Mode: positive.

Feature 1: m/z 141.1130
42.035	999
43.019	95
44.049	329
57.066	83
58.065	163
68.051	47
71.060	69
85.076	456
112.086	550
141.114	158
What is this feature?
Putatively Methenamine (C6H12N4, [M+H]+): C1N2CN3CN1CN(C2)C3. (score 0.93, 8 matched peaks). Observed at 1995 s.
Peaks:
42.035 C2H4N+ loss of C4H9N3
44.049 C2H6N+ loss of C4H7N3
58.065 C3H8N+ loss of C3H5N3
71.060 C3H7N2+ loss of C3H6N2
85.076 C4H9N2+ loss of C2H4N2
112.086 C5H10N3+ loss of CH3N
141.114 precursor

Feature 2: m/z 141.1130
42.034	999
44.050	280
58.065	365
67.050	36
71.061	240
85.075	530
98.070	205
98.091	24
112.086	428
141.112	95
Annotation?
[M+H]+, C6H12N4, C1N2CN3CN1CN(C2)C3, Methenamine [level 2] A positional isomer or stereoisomer could give the same spectrum. Belongs to Organoheterocyclic compounds > Triazinanes. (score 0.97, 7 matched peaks). Observed at 1996 s.
Peaks:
42.034 C2H4N+ loss of C4H9N3
44.050 C2H6N+ loss of C4H7N3
58.065 C3H8N+ loss of C3H5N3
71.061 C3H7N2+ loss of C3H6N2
85.075 C4H9N2+ loss of C2H4N2
141.112 precursor

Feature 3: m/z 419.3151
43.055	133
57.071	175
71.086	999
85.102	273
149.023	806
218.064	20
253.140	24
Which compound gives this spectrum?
Level 2: Bis(3,5,5-trimethylhexyl) phthalate | C26H42O4 | [M+H]+ | CC(CCOC(=O)c1ccccc1C(=O)OCCC(C)CC(C)(C)C)CC(C)(C)C Regioisomers cannot be ruled out by MS2. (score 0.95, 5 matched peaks). Observed at 2002 s.
Peaks:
43.055 C3H7+
57.071 C4H9+
71.086 C5H11+
85.102 C6H13+
149.023 C8H5O3+

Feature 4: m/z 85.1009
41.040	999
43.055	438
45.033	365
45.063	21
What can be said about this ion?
The ion is C6H13+. Observed at 2010 s.
Chance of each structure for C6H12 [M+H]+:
4-Methyl-1-pentene, C=CCC(C)C, p=15%
none of these, p=85%
Peaks:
41.040 C3H5+ loss of C3H8
43.055 C3H7+ loss of C3H6

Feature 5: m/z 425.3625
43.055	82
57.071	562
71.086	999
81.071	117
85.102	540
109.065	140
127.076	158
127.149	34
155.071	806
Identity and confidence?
Neutral formula C26H48O4 ([M+H]+); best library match DINCH, SMILES CC(C)CCCCCCOC(=O)C1CCCCC1C(=O)OCCCCCCC(C)C. No standard was run, so an isomer is possible. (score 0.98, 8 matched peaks). Observed at 2012 s.
Peaks:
57.071 C4H9+
71.086 C5H11+
81.071 C6H9+
85.102 C6H13+
109.065 C7H9O+
127.076 C7H11O2+
127.149 C9H19+
155.071 C8H11O3+

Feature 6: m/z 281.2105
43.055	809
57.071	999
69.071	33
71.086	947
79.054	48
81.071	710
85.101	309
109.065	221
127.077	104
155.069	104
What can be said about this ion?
The ion is C17H29O3+. Observed at 2013 s.
Peaks:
43.055 C3H7+
57.071 C4H9+
71.086 C5H11+
79.054 C6H7+
81.071 C6H9+
85.101 C6H13+ loss of C11H16O3
109.065 C7H9O+ loss of C10H20O2
155.069 C8H11O3+ loss of C9H18

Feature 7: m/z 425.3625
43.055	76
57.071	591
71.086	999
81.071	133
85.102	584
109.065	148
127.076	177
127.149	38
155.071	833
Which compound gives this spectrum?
Level 2: DINCH | C26H48O4 | [M+H]+ | CC(C)CCCCCCOC(=O)C1CCCCC1C(=O)OCCCCCCC(C)C. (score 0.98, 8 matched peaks). Observed at 2013 s.
Peaks:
57.071 C4H9+
71.086 C5H11+
85.102 C6H13+
109.065 C7H9O+
127.076 C7H11O2+
127.149 C9H19+
155.071 C8H11O3+

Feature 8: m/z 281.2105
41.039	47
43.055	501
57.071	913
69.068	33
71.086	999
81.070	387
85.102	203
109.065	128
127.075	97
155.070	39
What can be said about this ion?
The ion is C17H29O3+. Observed at 2014 s.
Peaks:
41.039 C3H5+
43.055 C3H7+
57.071 C4H9+
71.086 C5H11+
81.070 C6H9+
85.102 C6H13+ loss of C11H16O3
109.065 C7H9O+ loss of C10H20O2
127.075 C7H11O2+ loss of C10H18O

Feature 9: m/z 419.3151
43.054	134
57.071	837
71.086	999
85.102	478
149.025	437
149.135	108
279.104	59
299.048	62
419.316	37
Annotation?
Bis(3,5,5-trimethylhexyl) phthalate, C26H42O4, [M+H]+, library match (level 2). SMILES CC(CCOC(=O)c1ccccc1C(=O)OCCC(C)CC(C)(C)C)CC(C)(C)C Isomers are not excluded. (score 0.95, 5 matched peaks). Observed at 2015 s.
Peaks:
43.054 C3H7+
57.071 C4H9+
71.086 C5H11+
85.102 C6H13+
419.316 precursor

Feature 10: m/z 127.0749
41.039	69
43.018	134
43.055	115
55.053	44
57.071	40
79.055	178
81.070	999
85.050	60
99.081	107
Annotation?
The ion is C7H11O2+. Observed at 2022 s.
Peaks:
41.039 C3H5+ loss of C4H6O2
43.018 C2H3O+ loss of C5H8O
43.055 C3H7+ loss of C4H4O2
55.053 C4H7+ loss of C3H4O2
79.055 C6H7+ loss of CH4O2
81.070 C6H9+ loss of CH2O2
99.081 C6H11O+ loss of CO

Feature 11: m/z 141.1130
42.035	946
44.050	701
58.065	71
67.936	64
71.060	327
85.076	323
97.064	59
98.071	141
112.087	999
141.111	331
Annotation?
C6H12N4, seen as [M+H]+. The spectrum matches Methenamine, C1N2CN3CN1CN(C2)C3 (MSI level 2). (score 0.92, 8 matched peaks). Observed at 2030 s.
Peaks:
44.050 C2H6N+ loss of C4H7N3
58.065 C3H8N+ loss of C3H5N3
71.060 C3H7N2+ loss of C3H6N2
85.076 C4H9N2+ loss of C2H4N2
98.071 C4H8N3+ loss of C2H5N
112.087 C5H10N3+ loss of CH3N

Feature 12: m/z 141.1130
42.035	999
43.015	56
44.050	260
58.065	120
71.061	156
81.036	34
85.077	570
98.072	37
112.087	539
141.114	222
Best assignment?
[M+H]+, C6H12N4, C1N2CN3CN1CN(C2)C3, Methenamine [level 2]. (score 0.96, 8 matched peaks). Observed at 2031 s.
Peaks:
42.035 C2H4N+ loss of C4H9N3
44.050 C2H6N+ loss of C4H7N3
58.065 C3H8N+ loss of C3H5N3
71.061 C3H7N2+ loss of C3H6N2
85.077 C4H9N2+ loss of C2H4N2
98.072 C4H8N3+ loss of C2H5N
112.087 C5H10N3+ loss of CH3N
141.114 precursor

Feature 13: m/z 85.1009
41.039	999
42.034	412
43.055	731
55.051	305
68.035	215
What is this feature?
The ion is C6H13+. Observed at 2042 s.
Peaks:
41.039 C3H5+ loss of C3H8
43.055 C3H7+ loss of C3H6

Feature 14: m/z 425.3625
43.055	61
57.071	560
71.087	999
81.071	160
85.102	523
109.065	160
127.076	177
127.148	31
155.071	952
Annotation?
Putatively DINCH (C26H48O4, [M+H]+): CC(C)CCCCCCOC(=O)C1CCCCC1C(=O)OCCCCCCC(C)C. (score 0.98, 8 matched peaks). Observed at 2045 s.
Peaks:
57.071 C4H9+
71.087 C5H11+
81.071 C6H9+
85.102 C6H13+
109.065 C7H9O+
127.076 C7H11O2+
127.148 C9H19+
155.071 C8H11O3+

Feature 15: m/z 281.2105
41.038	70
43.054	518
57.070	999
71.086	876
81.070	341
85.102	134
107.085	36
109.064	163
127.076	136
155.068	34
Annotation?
The ion is C17H29O3+. Observed at 2046 s.
Peaks:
41.038 C3H5+
43.054 C3H7+
57.070 C4H9+
71.086 C5H11+
81.070 C6H9+
109.064 C7H9O+ loss of C10H20O2
127.076 C7H11O2+ loss of C10H18O

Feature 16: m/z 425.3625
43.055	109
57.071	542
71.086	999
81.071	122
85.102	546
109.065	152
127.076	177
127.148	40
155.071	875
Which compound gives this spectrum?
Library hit: DINCH; C26H48O4; [M+H]+; CC(C)CCCCCCOC(=O)C1CCCCC1C(=O)OCCCCCCC(C)C. No standard was run, so an isomer is possible. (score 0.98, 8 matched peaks). Observed at 2047 s.
Peaks:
57.071 C4H9+
71.086 C5H11+
81.071 C6H9+
85.102 C6H13+
109.065 C7H9O+
127.076 C7H11O2+
127.148 C9H19+
155.071 C8H11O3+

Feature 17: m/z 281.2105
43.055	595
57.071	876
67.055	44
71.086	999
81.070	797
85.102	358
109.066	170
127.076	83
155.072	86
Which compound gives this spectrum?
The ion is C17H29O3+. Observed at 2048 s.
Peaks:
43.055 C3H7+
57.071 C4H9+
67.055 C5H7+
71.086 C5H11+
81.070 C6H9+
85.102 C6H13+ loss of C11H16O3
109.066 C7H9O+ loss of C10H20O2
127.076 C7H11O2+ loss of C10H18O

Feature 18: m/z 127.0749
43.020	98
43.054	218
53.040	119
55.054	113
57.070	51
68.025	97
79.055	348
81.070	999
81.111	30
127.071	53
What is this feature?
Ion C7H11O2+, likely [M+H]+ of C7H10O2; structure open. Observed at 2054 s.
Peaks:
43.054 C3H7+ loss of C4H4O2
55.054 C4H7+ loss of C3H4O2
57.070 C4H9+ loss of C3H2O2
79.055 C6H7+ loss of CH4O2
81.070 C6H9+ loss of CH2O2

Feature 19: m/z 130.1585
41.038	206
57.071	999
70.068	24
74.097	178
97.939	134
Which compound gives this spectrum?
The ion is C8H20N+. Likely class: Organonitrogen compounds. Observed at 2057 s.
Peaks:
41.038 C3H5+ loss of C5H15N
57.071 C4H9+ loss of C4H11N
74.097 C4H12N+ loss of C4H8

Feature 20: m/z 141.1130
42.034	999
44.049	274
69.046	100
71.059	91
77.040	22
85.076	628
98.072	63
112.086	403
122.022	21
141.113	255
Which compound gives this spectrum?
C6H12N4, seen as [M+H]+. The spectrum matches Methenamine, C1N2CN3CN1CN(C2)C3 (MSI level 2). Compound class: Organoheterocyclic compounds / Triazinanes. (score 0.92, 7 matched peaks). Observed at 2063 s.
Peaks:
42.034 C2H4N+ loss of C4H9N3
44.049 C2H6N+ loss of C4H7N3
69.046 C3H5N2+ loss of C3H8N2
85.076 C4H9N2+ loss of C2H4N2
98.072 C4H8N3+ loss of C2H5N
112.086 C5H10N3+ loss of CH3N
141.113 precursor

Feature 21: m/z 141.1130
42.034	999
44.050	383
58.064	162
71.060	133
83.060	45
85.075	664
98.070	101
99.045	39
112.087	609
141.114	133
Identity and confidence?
Methenamine, C6H12N4, [M+H]+, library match (level 2). SMILES C1N2CN3CN1CN(C2)C3. Class: Triazinanes. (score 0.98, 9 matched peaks). Observed at 2064 s.
Peaks:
42.034 C2H4N+ loss of C4H9N3
44.050 C2H6N+ loss of C4H7N3
71.060 C3H7N2+ loss of C3H6N2
83.060 C4H7N2+ loss of C2H6N2
85.075 C4H9N2+ loss of C2H4N2
98.070 C4H8N3+ loss of C2H5N
112.087 C5H10N3+ loss of CH3N
141.114 precursor

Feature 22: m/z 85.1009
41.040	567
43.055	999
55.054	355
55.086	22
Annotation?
The ion is C6H13+. Observed at 2077 s.
Peaks:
43.055 C3H7+ loss of C3H6
55.054 C4H7+ loss of C2H6

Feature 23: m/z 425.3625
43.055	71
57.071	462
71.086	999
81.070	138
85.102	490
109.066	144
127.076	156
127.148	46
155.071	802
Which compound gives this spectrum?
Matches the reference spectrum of DINCH. Formula C26H48O4, ion [M+H]+, structure CC(C)CCCCCCOC(=O)C1CCCCC1C(=O)OCCCCCCC(C)C. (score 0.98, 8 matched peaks). Observed at 2078 s.
Peaks:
57.071 C4H9+
71.086 C5H11+
81.070 C6H9+
85.102 C6H13+
109.066 C7H9O+
127.076 C7H11O2+
127.148 C9H19+
155.071 C8H11O3+

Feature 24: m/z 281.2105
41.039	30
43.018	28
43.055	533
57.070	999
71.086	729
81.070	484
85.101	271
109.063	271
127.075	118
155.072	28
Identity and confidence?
The ion is C17H29O3+. Observed at 2079 s.
Peaks:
43.055 C3H7+
57.070 C4H9+
71.086 C5H11+
81.070 C6H9+
85.101 C6H13+ loss of C11H16O3
127.075 C7H11O2+ loss of C10H18O

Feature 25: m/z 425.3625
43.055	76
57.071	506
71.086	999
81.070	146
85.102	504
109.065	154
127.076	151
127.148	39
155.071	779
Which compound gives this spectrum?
C26H48O4, seen as [M+H]+. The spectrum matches DINCH, CC(C)CCCCCCOC(=O)C1CCCCC1C(=O)OCCCCCCC(C)C (MSI level 2). No standard was run, so an isomer is possible. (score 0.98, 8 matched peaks). Observed at 2080 s.
Peaks:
57.071 C4H9+
71.086 C5H11+
81.070 C6H9+
85.102 C6H13+
109.065 C7H9O+
127.076 C7H11O2+
127.148 C9H19+
155.071 C8H11O3+

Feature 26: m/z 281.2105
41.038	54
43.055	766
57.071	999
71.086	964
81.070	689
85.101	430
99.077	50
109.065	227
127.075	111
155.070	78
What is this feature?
The ion is C17H29O3+. Observed at 2080 s.
Peaks:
41.038 C3H5+
43.055 C3H7+
57.071 C4H9+
71.086 C5H11+
81.070 C6H9+
85.101 C6H13+ loss of C11H16O3
109.065 C7H9O+ loss of C10H20O2
127.075 C7H11O2+ loss of C10H18O
155.070 C8H11O3+ loss of C9H18

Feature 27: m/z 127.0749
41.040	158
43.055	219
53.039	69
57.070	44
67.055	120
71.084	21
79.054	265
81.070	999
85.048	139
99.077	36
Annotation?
Ion C7H11O2+, likely [M+H]+ of C7H10O2; structure open. Observed at 2087 s.
Peaks:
43.055 C3H7+ loss of C4H4O2
53.039 C4H5+ loss of C3H6O2
57.070 C4H9+ loss of C3H2O2
67.055 C5H7+ loss of C2H4O2
79.054 C6H7+ loss of CH4O2
81.070 C6H9+ loss of CH2O2

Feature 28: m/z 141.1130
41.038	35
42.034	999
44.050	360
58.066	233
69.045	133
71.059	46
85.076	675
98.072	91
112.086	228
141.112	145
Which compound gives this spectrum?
C6H12N4, seen as [M+H]+. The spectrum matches Methenamine, C1N2CN3CN1CN(C2)C3 (MSI level 2). Stereochemistry is not determined. Compound class: Triazinanes. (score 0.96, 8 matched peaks). Observed at 2097 s.
Peaks:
42.034 C2H4N+ loss of C4H9N3
44.050 C2H6N+ loss of C4H7N3
58.066 C3H8N+ loss of C3H5N3
69.045 C3H5N2+ loss of C3H8N2
85.076 C4H9N2+ loss of C2H4N2
98.072 C4H8N3+ loss of C2H5N
112.086 C5H10N3+ loss of CH3N
141.112 precursor

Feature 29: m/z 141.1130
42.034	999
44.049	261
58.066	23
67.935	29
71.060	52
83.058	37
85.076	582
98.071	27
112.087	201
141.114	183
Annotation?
Putatively Methenamine (C6H12N4, [M+H]+): C1N2CN3CN1CN(C3)C2. (Triazinanes). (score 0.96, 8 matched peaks). Observed at 2098 s.
Peaks:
42.034 C2H4N+ loss of C4H9N3
44.049 C2H6N+ loss of C4H7N3
58.066 C3H8N+ loss of C3H5N3
71.060 C3H7N2+ loss of C3H6N2
85.076 C4H9N2+ loss of C2H4N2
98.071 C4H8N3+ loss of C2H5N
112.087 C5H10N3+ loss of CH3N
141.114 precursor

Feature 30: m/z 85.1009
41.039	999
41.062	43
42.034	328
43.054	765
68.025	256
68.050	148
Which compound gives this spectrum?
The ion is C6H13+. Observed at 2109 s.
Peaks:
41.039 C3H5+ loss of C3H8
43.054 C3H7+ loss of C3H6

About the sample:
Sample origin: Homo sapiens
Instrument: 6545 Q-TOF LC/MS
This injection: blank or medium control
Project: Metabolomics Workbench ST001753 - GNPS Modifying Chromatography Conditions for Improved Unknown Feature Identification in Untargeted Metabolomics
Repository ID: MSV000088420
